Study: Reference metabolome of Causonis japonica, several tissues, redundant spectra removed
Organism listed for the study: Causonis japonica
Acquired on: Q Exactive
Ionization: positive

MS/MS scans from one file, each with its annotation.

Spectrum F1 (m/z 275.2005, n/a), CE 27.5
71.0499: 265 <C4H7O+>
93.0704: 327 <C7H9+>
95.0861: 330 <C7H11+>
105.0703: 462 <C8H9+>
107.0858: 357 <C8H11+>
111.0808: 351 <C7H11O+>
119.0860: 464 <C9H11+>
121.1014: 453 <C9H13+>
131.0858: 418 <C10H11+>
133.1013: 428 <C10H13+>
135.0803: 361 <C9H11O+>
145.1013: 379 <C11H13+>
157.1013: 508 <C12H13+>
159.1169: 650 <C12H15+>
173.1326: 1000 <C13H17+>
199.1481: 308 <C15H19+>
257.1895: 383
275.2009: 586 <C18H27O2+ (precursor)>
-> Precursor ion composition C18H27O2+; no structure assigned.

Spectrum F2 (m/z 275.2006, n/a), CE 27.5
55.0187: 125 <C3H3O+>
55.0551: 171 <C4H7+>
67.0550: 215 <C5H7+>
69.0707: 148 <C5H9+>
79.0549: 216 <C6H7+>
81.0706: 392 <C6H9+>
91.0548: 464 <C7H7+>
93.0704: 208 <C7H9+>
95.0861: 149 <C7H11+>
97.0654: 186 <C6H9O+>
105.0703: 859 <C8H9+>
107.0859: 138 <C8H11+>
119.0858: 429 <C9H11+>
131.0858: 163 <C10H11+>
133.1013: 474 <C10H13+>
145.1012: 134 <C11H13+>
147.1170: 202 <C11H15+>
275.2007: 1000 <C18H27O2+ (precursor)>
-> Ion formula C18H27O2+; adduct and structure open. Likely class: Fatty Acyls. Estimated probability 1.00.

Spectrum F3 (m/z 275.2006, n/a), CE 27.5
57.0344: 118 <C3H5O+>
67.0550: 204 <C5H7+>
79.0549: 237 <C6H7+>
81.0706: 321 <C6H9+>
91.0548: 379 <C7H7+>
93.0705: 214 <C7H9+>
95.0860: 170 <C7H11+>
105.0703: 475 <C8H9+>
107.0859: 179 <C8H11+>
117.0702: 128 <C9H9+>
119.0859: 350 <C9H11+>
131.0857: 156 <C10H11+>
133.1013: 312 <C10H13+>
145.1011: 140 <C11H13+>
147.1170: 181 <C11H15+>
159.1168: 120 <C12H15+>
219.1744: 754 <C15H23O+>
275.2007: 1000 <C18H27O2+ (precursor)>
-> Ion formula C18H27O2+; adduct and structure open. Estimated probability 1.00.

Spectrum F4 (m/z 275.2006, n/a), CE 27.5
55.0551: 106 <C4H7+>
67.0550: 110 <C5H7+>
79.0549: 116 <C6H7+>
81.0706: 124 <C6H9+>
91.0548: 254 <C7H7+>
93.0705: 101 <C7H9+>
95.0860: 74 <C7H11+>
105.0703: 409 <C8H9+>
107.0859: 104 <C8H11+>
117.0701: 80 <C9H9+>
119.0858: 254 <C9H11+>
131.0856: 106 <C10H11+>
133.1013: 286 <C10H13+>
145.1012: 133 <C11H13+>
147.1169: 211 <C11H15+>
159.1169: 79 <C12H15+>
257.1899: 107 <C18H25O+>
275.2005: 1000 <C18H27O2+ (precursor)>
-> Ion formula C18H27O2+; adduct and structure open. Likely class: Fatty Acyls. Estimated probability 1.00.

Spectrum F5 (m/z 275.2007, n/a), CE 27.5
69.0707: 110 <C5H9+>
93.0705: 95 <C7H9+>
95.0861: 101 <C7H11+>
105.0703: 100 <C8H9+>
107.0860: 87 <C8H11+>
111.0808: 178 <C7H11O+>
119.0859: 126 <C9H11+>
123.0808: 137 <C8H11O+>
131.0856: 111 <C10H11+>
135.0805: 258 <C9H11O+>
145.1011: 90 <C11H13+>
159.1170: 103 <C12H15+>
171.1171: 178 <C13H15+>
181.1226: 135 <C11H17O2+>
191.1431: 1000 <C13H19O+>
199.1481: 95 <C15H19+>
257.1903: 116 <C18H25O+>
275.2007: 552 <C18H27O2+ (precursor)>
-> Ion formula C18H27O2+; adduct and structure open. Estimated probability 1.00.
Chance of each structure for C18H26O2 [M+H]+: CC(=O)C=CC=C(C)C=CC12OC1(C)CCCC2(C)C: 0.36; CC(=O)CCC=C(C)C=CC1=C(C)C(=O)CCC1(C)C: 0.17; CC(=O)CCC=C(C)C=CC1C(C)=CC(=O)CC1(C)C: 0.04; CC(=O)C=CC1(C)C(C)CCC2(C)C(C)=CC(=O)CC21: 0.04; none of these: 0.39

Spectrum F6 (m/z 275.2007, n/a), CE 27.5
55.0551: 117 <C4H7+>
67.0551: 139 <C5H7+>
79.0550: 129 <C6H7+>
81.0706: 174 <C6H9+>
91.0549: 393 <C7H7+>
93.0705: 138 <C7H9+>
95.0861: 109 <C7H11+>
105.0703: 558 <C8H9+>
107.0860: 103 <C8H11+>
117.0701: 83 <C9H9+>
119.0859: 285 <C9H11+>
131.0858: 152 <C10H11+>
133.1014: 404 <C10H13+>
145.1013: 134 <C11H13+>
147.1169: 196 <C11H15+>
159.1170: 92 <C12H15+>
257.1904: 87 <C18H25O+>
275.2008: 1000 <C18H27O2+ (precursor)>
-> Ion formula C18H27O2+; adduct and structure open. Likely class: Fatty Acyls. Estimated probability 1.00.

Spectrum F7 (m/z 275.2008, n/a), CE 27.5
55.0551: 280 <C4H7+>
67.0551: 355 <C5H7+>
79.0550: 436 <C6H7+>
81.0706: 428 <C6H9+>
91.0548: 459 <C7H7+>
93.0704: 339 <C7H9+>
95.0860: 160 <C7H11+>
105.0704: 601 <C8H9+>
107.0497: 239 <C7H7O+>
107.0861: 244 <C8H11+>
117.0704: 166 <C9H9+>
119.0858: 371 <C9H11+>
131.0858: 167 <C10H11+>
133.1013: 391 <C10H13+>
145.1014: 184 <C11H13+>
147.1170: 193 <C11H15+>
149.0962: 336 <C10H13O+>
275.2008: 1000 <C18H27O2+ (precursor)>
-> Ion formula C18H27O2+; adduct and structure open. Likely class: Fatty Acyls. Estimated probability 1.00.

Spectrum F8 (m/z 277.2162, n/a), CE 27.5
55.0187: 256 <C3H3O+>
55.0551: 203 <C4H7+>
67.0550: 301 <C5H7+>
69.0706: 154 <C5H9+>
79.0549: 361 <C6H7+>
81.0705: 386 <C6H9+>
91.0548: 214 <C7H7+>
93.0704: 476 <C7H9+>
95.0861: 238 <C7H11+>
105.0702: 171 <C8H9+>
107.0859: 304 <C8H11+>
109.1015: 121 <C8H13+>
111.0808: 307 <C7H11O+>
121.1014: 218 <C9H13+>
133.1012: 156 <C10H13+>
135.1169: 240 <C10H15+>
149.1325: 152 <C11H17+>
277.2162: 1000 <C18H29O2+ (precursor)>
-> Ion formula C18H29O2+; adduct and structure open. Estimated probability 1.00.

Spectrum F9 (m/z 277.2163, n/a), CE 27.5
55.0551: 191 <C4H7+>
67.0551: 397 <C5H7+>
69.0707: 322 <C5H9+>
79.0550: 237 <C6H7+>
81.0706: 750 <C6H9+>
93.0705: 361 <C7H9+>
95.0497: 353 <C6H7O+>
95.0861: 504 <C7H11+>
97.0654: 312 <C6H9O+>
105.0704: 233 <C8H9+>
107.0860: 266 <C8H11+>
109.1016: 528 <C8H13+>
119.0858: 182 <C9H11+>
121.1015: 244 <C9H13+>
123.1172: 286 <C9H15+>
133.1014: 176 <C10H13+>
137.1325: 174 <C10H17+>
277.2173: 1000 <C18H29O2+ (precursor)>
-> Ion formula C18H29O2+; adduct and structure open. Estimated probability 1.00.

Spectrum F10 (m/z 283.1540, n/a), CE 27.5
55.0551: 464 <C4H7+>
57.0344: 466 <C3H5O+>
67.0549: 301 <C5H7+>
79.0549: 390 <C6H7+>
81.0706: 388 <C6H9+>
83.0499: 286 <C5H7O+>
83.0862: 305 <C6H11+>
91.0549: 293 <C7H7+>
93.0705: 603 <C7H9+>
95.0860: 342 <C7H11+>
107.0859: 288 <C8H11+>
121.0651: 623 <C8H9O+>
121.1016: 285 <C9H13+>
135.1169: 404 <C10H15+>
145.1009: 340 <C11H13+>
163.1120: 746 <C11H15O+>
227.1272: 514
283.1524: 1000 <C15H23O5+ (precursor)>
-> Best formula C15H22O5 as [M+H]+; not identified further.

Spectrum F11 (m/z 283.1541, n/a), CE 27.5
55.0551: 220 <C4H7+>
57.0343: 182 <C3H5O+>
67.0551: 283 <C5H7+>
69.0707: 179 <C5H9+>
79.0549: 287 <C6H7+>
81.0706: 373 <C6H9+>
83.0862: 183 <C6H11+>
91.0548: 239 <C7H7+>
93.0705: 482 <C7H9+>
95.0860: 494 <C7H11+>
107.0859: 315 <C8H11+>
119.0858: 208 <C9H11+>
121.1014: 251 <C9H13+>
135.1168: 519 <C10H15+>
145.1012: 358 <C11H13+>
163.1117: 739 <C11H15O+>
227.1277: 1000 <C12H19O4+>
283.1540: 683 <C15H23O5+ (precursor)>
-> Ion C15H23O5+, likely [M+H]+ of C15H22O5; structure open. Estimated probability 0.81.

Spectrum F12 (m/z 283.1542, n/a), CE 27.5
55.0551: 406 <C4H7+>
57.0344: 313 <C3H5O+>
67.0552: 415 <C5H7+>
79.0550: 408 <C6H7+>
81.0343: 263 <C5H5O+>
81.0707: 427 <C6H9+>
83.0499: 369 <C5H7O+>
83.0861: 278 <C6H11+>
91.0547: 266 <C7H7+>
93.0705: 505 <C7H9+>
95.0861: 366 <C7H11+>
105.0702: 296 <C8H9+>
107.0860: 366 <C8H11+>
135.1169: 377 <C10H15+>
145.1012: 516 <C11H13+>
163.1120: 661 <C11H15O+>
227.1279: 442 <C12H19O4+>
283.1539: 1000 <C15H23O5+ (precursor)>
-> Ion C15H23O5+, likely [M+H]+ of C15H22O5; structure open. Estimated probability 0.80.

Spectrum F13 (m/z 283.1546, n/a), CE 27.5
55.0188: 315 <C3H3O+>
55.0551: 454 <C4H7+>
57.0344: 290 <C3H5O+>
67.0550: 515 <C5H7+>
79.0549: 590 <C6H7+>
81.0706: 554 <C6H9+>
91.0548: 334 <C7H7+>
93.0705: 646 <C7H9+>
95.0862: 329 <C7H11+>
97.0651: 309 <C6H9O+>
105.0704: 308 <C8H9+>
107.0859: 412 <C8H11+>
121.1014: 288 <C9H13+>
135.1170: 418 <C10H15+>
145.1013: 372 <C11H13+>
163.1121: 632 <C11H15O+>
227.1277: 299 <C12H19O4+>
283.1542: 1000 <C15H23O5+ (precursor)>
-> Ion C15H23O5+, likely [M+H]+ of C15H22O5; structure open. Estimated probability 0.81.

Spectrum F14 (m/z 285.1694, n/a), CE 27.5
55.0551: 243 <C4H7+>
57.0344: 394 <C3H5O+>
67.0550: 314 <C5H7+>
79.0550: 340 <C6H7+>
81.0342: 935 <C5H5O+>
81.0705: 382 <C6H9+>
83.0862: 389 <C6H11+>
85.0290: 537 <C4H5O2+>
91.0548: 416 <C7H7+>
93.0705: 225 <C7H9+>
95.0497: 404 <C6H7O+>
105.0702: 315 <C8H9+>
119.0857: 295 <C9H11+>
147.1170: 262 <C11H15+>
175.1116: 234 <C12H15O+>
193.1224: 1000 <C12H17O2+>
211.1326: 635 <C12H19O3+>
285.1696: 920 <C15H25O5+ (precursor)>
-> Ion C15H25O5+, likely [M+H]+ of C15H24O5; structure open. Likely class: Fatty Acyls. Estimated probability 0.73.
Chance of each structure for C15H24O5 [M+H]+: O=C(CCCCCCCc1ccco1)OCC(O)CO (in silico): 0.11; CCC=CCC1C(=O)CCC1CC(=O)OCC(O)CO: 0.10; none of these: 0.79

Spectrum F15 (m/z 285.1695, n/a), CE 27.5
57.0344: 333 <C3H5O+>
67.0551: 397 <C5H7+>
79.0549: 279 <C6H7+>
81.0342: 343 <C5H5O+>
81.0706: 1000 <C6H9+>
85.0291: 258 <C4H5O2+>
91.0548: 375 <C7H7+>
93.0705: 227 <C7H9+>
95.0860: 263 <C7H11+>
105.0703: 429 <C8H9+>
119.0859: 366 <C9H11+>
121.1015: 239 <C9H13+>
123.1171: 289 <C9H15+>
147.1169: 774 <C11H15+>
165.1276: 424 <C11H17O+>
193.1226: 355 <C12H17O2+>
211.1327: 266 <C12H19O3+>
285.1693: 898 <C15H25O5+ (precursor)>
-> Ion formula C15H25O5+; adduct and structure open. Estimated probability 0.99.

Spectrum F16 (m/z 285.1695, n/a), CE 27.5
55.0551: 246 <C4H7+>
57.0344: 435 <C3H5O+>
67.0550: 344 <C5H7+>
79.0549: 392 <C6H7+>
81.0342: 798 <C5H5O+>
81.0705: 457 <C6H9+>
83.0498: 238 <C5H7O+>
83.0862: 327 <C6H11+>
85.0290: 820 <C4H5O2+>
91.0548: 473 <C7H7+>
93.0704: 283 <C7H9+>
95.0496: 341 <C6H7O+>
105.0703: 394 <C8H9+>
119.0858: 315 <C9H11+>
157.1011: 242 <C12H13+>
193.1224: 877 <C12H17O2+>
211.1328: 708 <C12H19O3+>
285.1695: 1000 <C15H25O5+ (precursor)>
-> Ion C15H25O5+, likely [M+H]+ of C15H24O5; structure open. Likely class: Fatty Acyls. Estimated probability 0.73.
Chance of each structure for C15H24O5 [M+H]+: O=C(CCCCCCCc1ccco1)OCC(O)CO (in silico): 0.11; CCC=CCC1C(=O)CCC1CC(=O)OCC(O)CO: 0.10; none of these: 0.79

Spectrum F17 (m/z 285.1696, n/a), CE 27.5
57.0344: 173 <C3H5O+>
67.0551: 185 <C5H7+>
79.0549: 236 <C6H7+>
81.0342: 1000 <C5H5O+>
81.0707: 218 <C6H9+>
83.0863: 256 <C6H11+>
85.0291: 276 <C4H5O2+>
91.0549: 256 <C7H7+>
93.0705: 197 <C7H9+>
95.0497: 301 <C6H7O+>
105.0704: 162 <C8H9+>
119.0860: 200 <C9H11+>
147.1169: 146 <C11H15+>
175.1119: 173 <C12H15O+>
193.1225: 772 <C12H17O2+>
211.1330: 305 <C12H19O3+>
267.1590: 174 <C15H23O4+>
285.1692: 406 <C15H25O5+ (precursor)>
-> Ion C15H25O5+, likely [M+H]+ of C15H24O5; structure open. Likely class: Fatty Acyls. Estimated probability 0.73.
Chance of each structure for C15H24O5 [M+H]+: O=C(CCCCCCCc1ccco1)OCC(O)CO (in silico): 0.11; CCC=CCC1C(=O)CCC1CC(=O)OCC(O)CO: 0.10; none of these: 0.79

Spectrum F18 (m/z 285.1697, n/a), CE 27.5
55.0551: 118 <C4H7+>
67.0551: 189 <C5H7+>
79.0549: 167 <C6H7+>
81.0342: 1000 <C5H5O+>
81.0706: 262 <C6H9+>
83.0862: 222 <C6H11+>
91.0548: 206 <C7H7+>
93.0705: 151 <C7H9+>
95.0497: 256 <C6H7O+>
105.0702: 177 <C8H9+>
111.0808: 119 <C7H11O+>
119.0857: 172 <C9H11+>
157.1013: 122 <C12H13+>
175.1117: 148 <C12H15O+>
193.1225: 665 <C12H17O2+>
211.1325: 121 <C12H19O3+>
267.1588: 183 <C15H23O4+>
285.1686: 167 <C15H25O5+ (precursor)>
-> Ion C15H25O5+, likely [M+H]+ of C15H24O5; structure open. Likely class: Fatty Acyls. Estimated probability 0.72.
Chance of each structure for C15H24O5 [M+H]+: O=C(CCCCCCCc1ccco1)OCC(O)CO (in silico): 0.11; CCC=CCC1C(=O)CCC1CC(=O)OCC(O)CO: 0.10; none of these: 0.79

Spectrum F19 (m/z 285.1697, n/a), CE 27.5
67.0550: 205 <C5H7+>
79.0549: 172 <C6H7+>
81.0341: 1000 <C5H5O+>
81.0705: 368 <C6H9+>
83.0862: 241 <C6H11+>
91.0547: 230 <C7H7+>
93.0704: 146 <C7H9+>
95.0497: 310 <C6H7O+>
105.0703: 199 <C8H9+>
111.0808: 139 <C7H11O+>
119.0857: 193 <C9H11+>
147.1169: 260 <C11H15+>
157.1013: 138 <C12H13+>
175.1118: 158 <C12H15O+>
193.1223: 613 <C12H17O2+>
211.1322: 155
267.1588: 177 <C15H23O4+>
285.1692: 261 <C15H25O5+ (precursor)>
-> Ion C15H25O5+, likely [M+H]+ of C15H24O5; structure open. Likely class: Fatty Acyls. Estimated probability 0.73.
Chance of each structure for C15H24O5 [M+H]+: O=C(CCCCCCCc1ccco1)OCC(O)CO (in silico): 0.11; CCC=CCC1C(=O)CCC1CC(=O)OCC(O)CO: 0.10; none of these: 0.79

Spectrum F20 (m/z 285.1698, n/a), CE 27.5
57.0344: 410 <C3H5O+>
67.0550: 369 <C5H7+>
79.0549: 362 <C6H7+>
81.0343: 817 <C5H5O+>
81.0706: 571 <C6H9+>
83.0863: 414 <C6H11+>
85.0290: 749 <C4H5O2+>
91.0549: 465 <C7H7+>
95.0499: 332 <C6H7O+>
105.0703: 365 <C8H9+>
111.0807: 259 <C7H11O+>
119.0858: 375 <C9H11+>
121.1015: 270 <C9H13+>
147.1172: 293 <C11H15+>
157.1016: 246 <C12H13+>
193.1225: 942 <C12H17O2+>
211.1328: 826 <C12H19O3+>
285.1693: 1000 <C15H25O5+ (precursor)>
-> Ion C15H25O5+, likely [M+H]+ of C15H24O5; structure open. Likely class: Fatty Acyls. Estimated probability 0.73.
Chance of each structure for C15H24O5 [M+H]+: O=C(CCCCCCCc1ccco1)OCC(O)CO (in silico): 0.11; CCC=CCC1C(=O)CCC1CC(=O)OCC(O)CO: 0.10; none of these: 0.79

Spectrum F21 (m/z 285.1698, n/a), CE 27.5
55.0551: 323 <C4H7+>
57.0344: 383 <C3H5O+>
67.0551: 495 <C5H7+>
79.0549: 462 <C6H7+>
81.0342: 1000 <C5H5O+>
81.0706: 812 <C6H9+>
83.0862: 347 <C6H11+>
85.0291: 613 <C4H5O2+>
91.0548: 474 <C7H7+>
93.0706: 465 <C7H9+>
95.0498: 478 <C6H7O+>
95.0861: 327 <C7H11+>
105.0704: 534 <C8H9+>
119.0859: 423 <C9H11+>
147.1168: 322 <C11H15+>
193.1225: 909 <C12H17O2+>
211.1328: 570 <C12H19O3+>
285.1695: 814 <C15H25O5+ (precursor)>
-> Ion C15H25O5+, likely [M+H]+ of C15H24O5; structure open. Likely class: Fatty Acyls. Estimated probability 0.72.
Chance of each structure for C15H24O5 [M+H]+: O=C(CCCCCCCc1ccco1)OCC(O)CO (in silico): 0.11; CCC=CCC1C(=O)CCC1CC(=O)OCC(O)CO: 0.10; none of these: 0.79

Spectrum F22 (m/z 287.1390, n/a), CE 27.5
91.0548: 58 <C7H7+>
94.0656: 145 <C6H8N+>
118.0654: 834 <C8H8N+>
119.0734: 180 <C8H9N+•>
120.0811: 54 <C8H10N+>
122.0603: 223 <C7H8NO+>
140.0706: 70 <C7H10NO2+>
146.0601: 291 <C9H8NO+>
147.0679: 320 <C9H9NO+•>
148.0758: 230 <C9H10NO+>
164.0708: 66 <C9H10NO2+>
213.1382: 46 <C14H17N2+>
241.1337: 143 <C15H17N2O+>
242.1178: 77 <C15H16NO2+>
243.1496: 104 <C15H19N2O+>
269.1285: 1000 <C16H17N2O2+>
270.1098: 90
287.1388: 239 <C16H19N2O3+ (precursor)>
-> Ion C16H19N2O3+, likely [M+H]+ of C16H18N2O3; structure open. Estimated probability 0.82.

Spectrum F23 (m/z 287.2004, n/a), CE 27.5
81.0705: 196 <C6H9+>
93.0704: 215 <C7H9+>
95.0497: 204 <C6H7O+>
95.0861: 238 <C7H11+>
105.0702: 245 <C8H9+>
107.0860: 262 <C8H11+>
119.0857: 253 <C9H11+>
121.1015: 281 <C9H13+>
131.0856: 247 <C10H11+>
133.1012: 204 <C10H13+>
145.1012: 270 <C11H13+>
153.0181: 183
157.1011: 270 <C12H13+>
159.1169: 245 <C12H15+>
171.1169: 204 <C13H15+>
173.1325: 257 <C13H17+>
269.1902: 475 <C19H25O+>
287.2005: 1000 <C19H27O2+ (precursor)>
-> Ion formula C19H27O2+; adduct and structure open. Estimated probability 1.00.
Chance of each structure for C19H28O3 [M+H-H2O]+: CCCCC1=C(C)C(O)(C=CC(C)=CC=O)C(C)(C)CC1=O: 0.06; CC(C=CC1(O)C(C)=C(C(C)(C)C)C(=O)CC1(C)C)=CC=O: 0.05; none of these: 0.89

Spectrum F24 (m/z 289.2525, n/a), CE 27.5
55.0551: 143 <C4H7+>
67.0551: 252 <C5H7+>
69.0707: 371 <C5H9+>
79.0549: 152 <C6H7+>
81.0706: 1000 <C6H9+>
93.0704: 289 <C7H9+>
95.0860: 998 <C7H11+>
105.0703: 149 <C8H9+>
107.0859: 289 <C8H11+>
109.1015: 342 <C8H13+>
119.0858: 156 <C9H11+>
121.1014: 219 <C9H13+>
123.1171: 297 <C9H15+>
127.0391: 264
135.1169: 159 <C10H15+>
137.1326: 679 <C10H17+>
271.2419: 154 <C20H31+>
289.2522: 480 <C20H33O+ (precursor)>
-> Ion formula C20H33O+; adduct and structure open. Estimated probability 1.00.

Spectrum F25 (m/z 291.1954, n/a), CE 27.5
55.0551: 162 <C4H7+>
67.0551: 175 <C5H7+>
79.0549: 282 <C6H7+>
81.0706: 387 <C6H9+>
91.0548: 197 <C7H7+>
93.0704: 235 <C7H9+>
95.0497: 172 <C6H7O+>
95.0862: 117 <C7H11+>
105.0704: 167 <C8H9+>
107.0860: 149 <C8H11+>
117.0702: 149 <C9H9+>
119.0859: 278 <C9H11+>
121.0652: 132 <C8H9O+>
131.0853: 120 <C10H11+>
145.1012: 155 <C11H13+>
147.0804: 148 <C10H11O+>
273.1851: 336 <C18H25O2+>
291.1955: 1000 <C18H27O3+ (precursor)>
-> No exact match. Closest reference: FA 18:3;O2 ([M+H-H2O]+ 293.2111), shifted by -2.0157 (-H2). Ion formula C18H27O3+. The formula is firmer than the structure.

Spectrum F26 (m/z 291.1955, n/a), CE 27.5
55.0551: 66 <C4H7+>
67.0551: 43 <C5H7+>
69.0707: 24 <C5H9+>
79.0549: 58 <C6H7+>
81.0706: 56 <C6H9+>
83.0862: 36 <C6H11+>
91.0548: 51 <C7H7+>
93.0705: 55 <C7H9+>
95.0497: 25 <C6H7O+>
95.0860: 26 <C7H11+>
97.1018: 29 <C7H13+>
105.0703: 52 <C8H9+>
107.0860: 31 <C8H11+>
119.0858: 48 <C9H11+>
133.0648: 31 <C9H9O+>
147.0805: 33 <C10H11O+>
273.1853: 30 <C18H25O2+>
291.1954: 1000 <C18H27O3+ (precursor)>
-> Ion formula C18H27O3+; adduct and structure open. Estimated probability 1.00.

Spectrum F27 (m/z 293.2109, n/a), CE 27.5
55.0551: 837 <C4H7+>
67.0550: 541 <C5H7+>
69.0707: 279 <C5H9+>
79.0549: 548 <C6H7+>
81.0706: 752 <C6H9+>
83.0862: 443 <C6H11+>
91.0547: 329 <C7H7+>
93.0704: 351 <C7H9+>
95.0497: 311 <C6H7O+>
95.0860: 269 <C7H11+>
97.1017: 876 <C7H13+>
105.0703: 286 <C8H9+>
107.0860: 517 <C8H11+>
125.0963: 727 <C8H13O+>
131.0857: 254 <C10H11+>
189.1121: 833
275.2007: 911 <C18H27O2+>
293.2112: 1000 <C18H29O3+ (precursor)>
-> Ion formula C18H29O3+; adduct and structure open. Likely class: Fatty Acyls. Estimated probability 1.00.

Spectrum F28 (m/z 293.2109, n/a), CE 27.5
55.0551: 152 <C4H7+>
67.0551: 957 <C5H7+>
79.0549: 252 <C6H7+>
81.0706: 1000 <C6H9+>
91.0549: 158 <C7H7+>
93.0705: 320 <C7H9+>
95.0861: 788 <C7H11+>
105.0702: 177 <C8H9+>
107.0861: 196 <C8H11+>
109.1016: 385 <C8H13+>
119.0857: 157 <C9H11+>
121.1013: 191 <C9H13+>
123.1171: 158 <C9H15+>
133.1014: 169 <C10H13+>
145.1012: 146 <C11H13+>
257.1901: 154 <C18H25O+>
275.2008: 609 <C18H27O2+>
293.2111: 166 <C18H29O3+ (precursor)>
-> Ion formula C18H29O3+; adduct and structure open. Likely class: Fatty Acyls. Estimated probability 1.00.

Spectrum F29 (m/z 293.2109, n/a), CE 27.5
55.0551: 199 <C4H7+>
67.0551: 348 <C5H7+>
69.0707: 216 <C5H9+>
79.0549: 439 <C6H7+>
81.0706: 817 <C6H9+>
91.0548: 285 <C7H7+>
93.0704: 314 <C7H9+>
95.0860: 345 <C7H11+>
105.0702: 298 <C8H9+>
107.0860: 673 <C8H11+>
109.0652: 228 <C7H9O+>
109.1014: 155 <C8H13+>
119.0856: 291 <C9H11+>
133.1012: 232 <C10H13+>
147.1170: 194 <C11H15+>
149.0964: 147 <C10H13O+>
275.2004: 1000 <C18H27O2+>
293.2101: 360 <C18H29O3+ (precursor)>
-> Ion formula C18H29O3+; adduct and structure open. Likely class: Fatty Acyls. Estimated probability 1.00.
